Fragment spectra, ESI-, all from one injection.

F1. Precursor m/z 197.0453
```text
80.9649/5
81.0344/4 C5H5O-
96.9598/4
97.0294/6 C5H5O2-
109.0294/10 C6H5O2-
109.0657/5 C7H9O-
110.0008/4
121.0293/27 C7H5O2-
123.0450/10 C7H7O2-
137.0242/100 C7H5O3-
153.0192/6 C7H5O4-
153.0564/5 C8H9O3-
153.0920/8
197.0450/32 C9H9O5- (precursor)
```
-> The ion is C9H9O5-. Estimated probability 1.00. Energy setting: 27.5.

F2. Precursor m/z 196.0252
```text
80.0505/8 C5H6N-
94.0298/9 C5H4NO-
108.0455/100 C6H6NO-
109.0294/6 C6H5O2-
122.0246/4
152.0352/42 C7H6NO3-
166.0273/3
196.0251/2 C8H6NO5- (precursor)
```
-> Likely formula C8H7NO5 ([M-H]-, ion C8H6NO5-). Estimated probability 0.99. Energy setting: 27.5.

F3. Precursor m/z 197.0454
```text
95.0136/3 C5H3O2-
121.0293/16 C7H5O2-
123.0086/23
138.0321/14 C7H6O3-•
153.0556/14 C8H9O3-
153.0913/2
166.9984/36
182.0220/100 C8H6O5-•
197.0455/29 C9H9O5- (precursor)
```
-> Syringic acid, C9H10O5, [M-H]-, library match (level 2). SMILES COc1cc(C(=O)O)cc(OC)c1O. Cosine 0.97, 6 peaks. Energy setting: 27.5.

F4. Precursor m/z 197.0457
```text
96.9601/7
109.0292/11 C6H5O2-
110.0008/62
115.0400/9 C5H7O3-
121.0295/11 C7H5O2-
123.0453/10 C7H7O2-
135.0452/8 C8H7O2-
137.0246/11 C7H5O3-
137.9958/43
139.0400/40 C7H7O3-
149.0242/60 C8H5O3-
153.0192/61 C7H5O4-
167.0349/100 C8H7O4-
197.0459/46 C9H9O5- (precursor)
```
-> The ion is C9H9O5-. Estimated probability 0.99. Energy setting: 27.5.

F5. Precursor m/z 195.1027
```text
59.0137/2
95.0502/52 C6H7O-
135.0815/25 C9H11O-
136.0164/17
149.0971/5 C10H13O-
150.0322/27
151.0398/5 C8H7O3-
151.1127/100 C10H15O-
165.0191/2
165.0557/21 C9H9O3-
180.0428/16
195.1026/54 C11H15O3- (precursor)
```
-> The ion is C11H15O3-. Estimated probability 1.00. Energy setting: 27.5.

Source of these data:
Species named by the depositors: Oryza sativa
Acquired on: Q Exactive
Title: Reference metabolome of Oryza sativa, several tissues, redundant spectra removed
